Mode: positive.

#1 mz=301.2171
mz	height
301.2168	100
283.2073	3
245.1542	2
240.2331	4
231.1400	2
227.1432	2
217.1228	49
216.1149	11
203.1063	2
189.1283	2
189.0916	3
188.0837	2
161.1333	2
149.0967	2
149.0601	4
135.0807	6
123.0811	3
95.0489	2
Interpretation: Ion formula C20H29O2+; adduct and structure open. (p = 1.00). tR 20.8 min.
Assigned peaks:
- m/z 123.0811 C8H11O+
- m/z 135.0807 C9H11O+
- m/z 149.0601 C9H9O2+
- m/z 189.0916 C12H13O2+
- m/z 216.1149 C14H16O2+•
- m/z 217.1228 C14H17O2+ (C6H12 lost)
- m/z 227.1432 C16H19O+ (C4H10O lost)
- m/z 245.1542 C16H21O2+ (C4H8 lost)
- m/z 283.2073 C20H27O+ (H2O lost)
- m/z 301.2168 C20H29O2+ (precursor)

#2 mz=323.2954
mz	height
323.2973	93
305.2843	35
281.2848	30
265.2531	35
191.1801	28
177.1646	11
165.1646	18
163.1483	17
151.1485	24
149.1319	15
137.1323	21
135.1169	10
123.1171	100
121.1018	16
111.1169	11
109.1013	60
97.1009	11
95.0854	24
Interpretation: Ion formula C21H39O2+; adduct and structure open. (p = 1.00). tR 20.8 min.
Assigned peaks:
- m/z 95.0854 C7H11+
- m/z 97.1009 C7H13+
- m/z 109.1013 C8H13+
- m/z 111.1169 C8H15+
- m/z 121.1018 C9H13+
- m/z 123.1171 C9H15+
- m/z 135.1169 C10H15+
- m/z 137.1323 C10H17+
- m/z 149.1319 C11H17+
- m/z 151.1485 C11H19+
- m/z 163.1483 C12H19+
- m/z 165.1646 C12H21+
- m/z 177.1646 C13H21+
- m/z 191.1801 C14H23+
- m/z 265.2531 C18H33O+ (C3H6O lost)
- m/z 281.2848 C19H37O+ (C2H2O lost)
- m/z 305.2843 C21H37O+ (H2O lost)
- m/z 323.2973 C21H39O2+ (precursor)

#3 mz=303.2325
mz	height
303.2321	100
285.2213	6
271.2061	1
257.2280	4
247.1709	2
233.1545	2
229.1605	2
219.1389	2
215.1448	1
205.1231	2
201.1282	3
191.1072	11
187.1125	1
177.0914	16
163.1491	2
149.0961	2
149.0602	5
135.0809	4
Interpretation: Ion formula C20H31O2+; adduct and structure open. (p = 0.99). tR 20.9 min.
Assigned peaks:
- m/z 135.0809 C9H11O+
- m/z 149.0602 C9H9O2+
- m/z 149.0961 C10H13O+
- m/z 163.1491 C12H19+
- m/z 177.0914 C11H13O2+
- m/z 187.1125 C13H15O+
- m/z 191.1072 C12H15O2+
- m/z 201.1282 C14H17O+
- m/z 205.1231 C13H17O2+ (C7H14 lost)
- m/z 219.1389 C14H19O2+ (C6H12 lost)
- m/z 233.1545 C15H21O2+ (C5H10 lost)
- m/z 247.1709 C16H23O2+ (C4H8 lost)
- m/z 257.2280 C19H29+ (CH2O2 lost)
- m/z 271.2061 C19H27O+ (CH4O lost)
- m/z 285.2213 C20H29O+ (H2O lost)
- m/z 303.2321 C20H31O2+ (precursor)

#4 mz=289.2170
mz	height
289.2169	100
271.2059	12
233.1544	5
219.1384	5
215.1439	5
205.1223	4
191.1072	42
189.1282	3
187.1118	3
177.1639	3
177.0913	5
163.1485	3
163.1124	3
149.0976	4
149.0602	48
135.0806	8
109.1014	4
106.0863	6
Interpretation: Ion formula C19H29O2+; adduct and structure open. (p = 0.96). tR 21.1 min.
Assigned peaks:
- m/z 109.1014 C8H13+
- m/z 135.0806 C9H11O+
- m/z 149.0602 C9H9O2+
- m/z 163.1124 C11H15O+
- m/z 163.1485 C12H19+
- m/z 177.0913 C11H13O2+
- m/z 177.1639 C13H21+
- m/z 187.1118 C13H15O+
- m/z 189.1282 C13H17O+
- m/z 191.1072 C12H15O2+ (C7H14 lost)
- m/z 205.1223 C13H17O2+ (C6H12 lost)
- m/z 215.1439 C15H19O+ (C4H10O lost)
- m/z 219.1384 C14H19O2+ (C5H10 lost)
- m/z 233.1544 C15H21O2+ (C4H8 lost)
- m/z 271.2059 C19H27O+ (H2O lost)
- m/z 289.2169 C19H29O2+ (precursor)

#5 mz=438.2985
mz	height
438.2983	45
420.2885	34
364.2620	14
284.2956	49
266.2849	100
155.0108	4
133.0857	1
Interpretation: Lipid LPE O-16:1 (C21H44NO6P, [M+H]+), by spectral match. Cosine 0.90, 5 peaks. tR 21.6 min.
Assigned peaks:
- m/z 155.0108 C3H8O5P+
- m/z 266.2849 C18H36N+
- m/z 284.2956 C18H38NO+
- m/z 364.2620 C18H39NO4P+ (C3H6O2 lost)
- m/z 420.2885 C21H43NO5P+ (H2O lost)
- m/z 438.2983 C21H45NO6P+ (precursor)

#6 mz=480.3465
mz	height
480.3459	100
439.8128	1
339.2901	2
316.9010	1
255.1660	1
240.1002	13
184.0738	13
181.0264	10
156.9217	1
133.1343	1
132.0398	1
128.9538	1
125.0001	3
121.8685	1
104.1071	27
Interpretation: Ion C24H51NO6P+, likely [M+H]+ of C24H50NO6P; structure open. Likely class: Glycerophospholipids. (p = 0.95). tR 21.8 min.
Assigned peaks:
- m/z 104.1071 C5H14NO+
- m/z 125.0001 C2H6O4P+
- m/z 181.0264 C5H10O5P+
- m/z 184.0738 C5H15NO4P+
- m/z 240.1002 C8H19NO5P+
- m/z 339.2901 C21H39O3+
- m/z 480.3459 C24H51NO6P+ (precursor)

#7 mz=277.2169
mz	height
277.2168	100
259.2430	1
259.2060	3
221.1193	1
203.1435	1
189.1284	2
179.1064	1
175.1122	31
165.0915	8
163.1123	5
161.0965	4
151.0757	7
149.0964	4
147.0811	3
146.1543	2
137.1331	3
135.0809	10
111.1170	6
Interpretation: Ion formula C18H29O2+; adduct and structure open. (p = 1.00). tR 22.0 min.
Assigned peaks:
- m/z 111.1170 C8H15+
- m/z 135.0809 C9H11O+
- m/z 137.1331 C10H17+
- m/z 147.0811 C10H11O+
- m/z 149.0964 C10H13O+
- m/z 151.0757 C9H11O2+
- m/z 161.0965 C11H13O+
- m/z 163.1123 C11H15O+
- m/z 165.0915 C10H13O2+
- m/z 175.1122 C12H15O+
- m/z 189.1284 C13H17O+ (C5H12O lost)
- m/z 259.2060 C18H27O+ (H2O lost)
- m/z 277.2168 C18H29O2+ (precursor)

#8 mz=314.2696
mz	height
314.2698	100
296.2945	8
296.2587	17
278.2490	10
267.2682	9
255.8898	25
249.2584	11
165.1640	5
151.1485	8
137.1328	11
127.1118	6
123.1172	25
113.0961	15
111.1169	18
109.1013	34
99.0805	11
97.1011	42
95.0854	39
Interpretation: Ion C18H36NO3+, likely [M+H]+ of C18H35NO3; structure open. (p = 0.81). tR 22.2 min.
Assigned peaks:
- m/z 95.0854 C7H11+
- m/z 97.1011 C7H13+
- m/z 99.0805 C6H11O+
- m/z 109.1013 C8H13+
- m/z 111.1169 C8H15+
- m/z 113.0961 C7H13O+
- m/z 123.1172 C9H15+
- m/z 127.1118 C8H15O+
- m/z 137.1328 C10H17+
- m/z 151.1485 C11H19+
- m/z 165.1640 C12H21+
- m/z 278.2490 C18H32NO+ (2 H2O lost)
- m/z 296.2587 C18H34NO2+ (H2O lost)
- m/z 314.2698 C18H36NO3+ (precursor)

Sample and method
Sample origin: Homo sapiens
Acquired on: LTQ Orbitrap Velos
Method: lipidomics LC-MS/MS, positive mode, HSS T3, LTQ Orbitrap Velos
Time: 12 h
Material: primary lung fibroblasts
Treatment: mock infection (no virus)
Study: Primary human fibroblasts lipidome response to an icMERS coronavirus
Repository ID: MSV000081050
